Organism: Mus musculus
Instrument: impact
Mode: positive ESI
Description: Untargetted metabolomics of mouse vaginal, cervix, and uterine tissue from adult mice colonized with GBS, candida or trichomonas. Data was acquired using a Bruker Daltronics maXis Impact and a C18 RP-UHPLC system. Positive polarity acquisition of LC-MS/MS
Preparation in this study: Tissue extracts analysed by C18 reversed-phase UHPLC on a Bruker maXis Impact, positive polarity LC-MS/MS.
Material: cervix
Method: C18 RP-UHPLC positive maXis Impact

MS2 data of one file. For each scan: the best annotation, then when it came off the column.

spec = Spectrum(spectrum_id="F1", prec_mz=430.3322, precursor_charge="1+", peaks=[(103.0545, 5, "C8H7+"), (120.0808, 100, "C8H10N+"), (121.0847, 12), (131.0493, 5, "C9H7O+"), (149.0600, 5, "C9H9O2+"), (166.0864, 45, "C9H12NO2+"), (167.0909, 6), (311.2946, 9, "C20H39O2+ (loss of C7H5NO)"), (427.3380, 3)])
Call: C27H44NO3+; most likely C27H43NO3 as [M+H]+. No structure assigned. Likely class: Carboxylic acids and derivatives. Estimated probability 0.99. Elutes at 8.4 min.

spec = Spectrum(spectrum_id="F2", prec_mz=762.5013, precursor_charge="1+", peaks=[(81.0704, 4, "C6H9+"), (95.0863, 3), (119.0860, 4), (120.9660, 24), (146.9808, 4), (164.0082, 50, "C2H8NNaO4P+"), (184.0733, 30), (185.0755, 5), (203.1815, 5), (226.9520, 16), (239.2371, 7, "C16H31O+"), (265.2551, 5), (313.2758, 12, "C22H35N+•"), (330.2787, 8, "C22H36NO+"), (339.2899, 28, "C21H39O3+"), (352.8992, 5), (393.3048, 3), (415.2200, 4), (463.2178, 4), (599.5036, 22), (600.5091, 16), (601.5083, 3), (621.3923, 3), (621.4879, 58), (622.4896, 28), (623.5011, 29), (624.5084, 12), (625.4545, 7), (625.5203, 100), (626.5258, 31), (639.4982, 4), (719.4648, 37, "C39H69NaO8P+ (loss of C2H5N)"), (720.4616, 20), (721.4692, 5), (760.4861, 6), (762.5025, 43, "C41H74NNaO8P+ (precursor)")])
Call: Ion formula C41H74NNaO8P+; adduct and structure open. Likely class: Glycerophospholipids. Estimated probability 0.92. Elutes at 12.2 min.

spec = Spectrum(spectrum_id="F3", prec_mz=738.5054, precursor_charge="1+", peaks=[(91.0535, 3), (95.0852, 4, "C7H11+"), (119.0887, 4), (121.1018, 4), (133.1012, 4), (137.1341, 5), (149.1304, 4), (155.0098, 4), (164.9205, 4), (184.0743, 3), (203.1811, 13), (219.2096, 4), (226.9508, 7), (237.2220, 7, "C16H29O+"), (269.2228, 4), (280.2645, 4), (311.2584, 34, "C19H35O3+"), (312.2642, 11), (330.2786, 10, "C22H36NO+"), (471.3371, 4), (597.4896, 100, "C39H65O4+ (loss of C2H8NO4P)"), (598.4946, 40), (599.4999, 12), (735.4722, 4), (736.4973, 4), (736.8234, 24)])
Call: C41H73NO8P+; most likely C41H72NO8P as [M+H]+. No structure assigned. Likely class: Glycerophospholipids. Estimated probability 0.96. Elutes at 9.7 min.

spec = Spectrum(spectrum_id="F4", prec_mz=714.5072, precursor_charge="1+", peaks=[(81.0710, 4), (95.0863, 3), (121.1021, 5, "C9H13+"), (135.1167, 4, "C10H15+"), (142.9393, 4), (146.9806, 4), (164.9202, 11), (232.9093, 10), (263.2351, 4), (306.2778, 4), (337.2734, 5, "C21H37O3+"), (573.4882, 100, "C37H65O4+ (loss of C2H8NO4P)"), (574.4915, 43), (575.4969, 10), (576.4960, 4), (652.4688, 4, "C37H67NO6P+ (loss of C2H6O2)"), (712.1478, 6), (712.4784, 6), (712.8064, 4)])
Call: Ion formula C39H73NO8P+; adduct and structure open. Likely class: Glycerophospholipids. Estimated probability 0.97. Elutes at 9.9 min.

spec = Spectrum(spectrum_id="F5", prec_mz=546.5256, precursor_charge="1+", peaks=[(90.9760, 4), (158.9659, 5), (252.2705, 11), (262.2496, 7), (264.2296, 4), (264.2681, 100, "C18H34N+"), (265.2727, 24), (282.2830, 16), (283.2807, 6), (543.4774, 6), (544.5027, 5), (546.5220, 5, "C36H68NO2+ (precursor)")])
Call: Cer 18:1;O2/18:1, C36H69NO3, [M+H-H2O]+; ceramide by its class-specific fragments. Double-bond positions are not determined. Elutes at 10.9 min.

spec = Spectrum(spectrum_id="F6", prec_mz=564.5363, precursor_charge="1+", peaks=[(158.9644, 5), (226.9527, 6), (252.2690, 13, "C17H34N+"), (262.2539, 6, "C18H32N+"), (264.2695, 100, "C18H34N+"), (265.2730, 22), (282.2801, 17, "C18H36NO+"), (283.2819, 5), (546.5235, 3)])
Call: Level 3: Cer 18:1;O2/18:1 | C36H69NO3 | [M+H]+. Double-bond positions are not determined. Elutes at 10.9 min.

spec = Spectrum(spectrum_id="F7", prec_mz=544.5085, precursor_charge="1+", peaks=[(226.9543, 6), (252.2676, 18), (253.2752, 5), (264.2218, 5), (264.2689, 100, "C18H34N+"), (265.2716, 20), (282.2810, 17), (541.4597, 29), (542.4583, 24)])
Call: Head-group and chain ions give ceramide: Cer 18:1;O2/18:2, C36H67NO3, [M+H-H2O]+. Double-bond positions are not determined. Elutes at 10.4 min.

spec = Spectrum(spectrum_id="F8", prec_mz=786.5033, precursor_charge="1+", peaks=[(86.0953, 3), (120.9665, 16), (142.9364, 4), (145.9967, 5), (146.9818, 8, "C2H5NaO4P+"), (164.0085, 44, "C2H8NNaO4P+"), (164.9209, 11), (184.0739, 100), (185.0763, 3), (226.9516, 7), (232.9085, 10), (415.2246, 5), (433.2334, 4, "C19H39NaO7P+"), (487.2203, 9, "C25H37NaO6P+"), (583.4661, 4), (605.5426, 3), (623.5030, 20), (624.5085, 12), (625.5060, 4), (645.4846, 73), (646.4871, 39), (647.4919, 10), (648.5026, 5), (663.4969, 4), (664.5012, 4), (743.3819, 4), (743.4645, 39, "C41H69NaO8P+ (loss of C2H5N)"), (744.4671, 22), (745.4641, 5), (784.4890, 16), (784.5595, 4), (784.8495, 5), (786.5064, 72, "C43H74NNaO8P+ (precursor)")])
Call: Ion formula C43H74NNaO8P+; adduct and structure open. Estimated probability 0.98. Elutes at 10.2 min.

spec = Spectrum(spectrum_id="F9", prec_mz=760.4904, precursor_charge="1+", peaks=[(120.9644, 7), (164.0078, 13, "C2H8NNaO4P+"), (184.0733, 100), (185.0774, 4), (311.2604, 5), (597.4885, 8), (619.4671, 18), (620.4679, 7), (621.4908, 11, "C37H68NO4P+•"), (622.4910, 4), (717.4465, 12, "C39H67NaO8P+ (loss of C2H5N)"), (718.4533, 5), (736.8196, 3), (758.5699, 7), (760.4897, 19, "C41H72NNaO8P+ (precursor)")])
Call: Ion formula C41H72NNaO8P+; adduct and structure open. Estimated probability 0.98. Elutes at 9.7 min.

spec = Spectrum(spectrum_id="F10", prec_mz=536.5052, precursor_charge="1+", peaks=[(129.9885, 4), (236.2375, 9, "C16H30N+"), (250.2537, 14, "C17H32N+"), (251.2550, 3), (252.2677, 8, "C17H34N+"), (262.2534, 100, "C18H32N+"), (263.2565, 22), (264.2696, 59, "C18H34N+"), (265.2720, 12), (280.2650, 15, "C18H34NO+"), (282.2774, 12), (283.2841, 3), (500.4843, 3), (518.4900, 6)])
Call: ceramide; Cer 34:2;O2; C34H65NO3; [M+H]+. Only the total of carbons and double bonds is known. Elutes at 10.3 min.

spec = Spectrum(spectrum_id="F11", prec_mz=370.3684, precursor_charge="1+", peaks=[(311.2946, 100, "C20H39O2+ (loss of C3H9N)"), (312.2979, 28), (368.4246, 5), (370.3703, 19, "C23H48NO2+ (precursor)")])
Call: Ion formula C23H48NO2+; adduct and structure open. Estimated probability 0.99. Elutes at 8.2 min.

spec = Spectrum(spectrum_id="F12", prec_mz=764.5232, precursor_charge="1+", peaks=[(119.0858, 3), (131.0856, 3), (164.0083, 3), (239.2373, 5, "C16H31O+"), (282.2777, 3), (313.2748, 6, "C19H37O3+"), (354.2801, 5, "C24H36NO+"), (623.5046, 100, "C41H67O4+ (loss of C2H8NO4P)"), (624.5079, 52), (625.5074, 12)])
Call: Fragments are those of a phosphatidylethanolamine. Mass fits PE 38:6, C43H74NO8P, as [M+H]+. Only the total of carbons and double bonds is known. Elutes at 10.2 min.
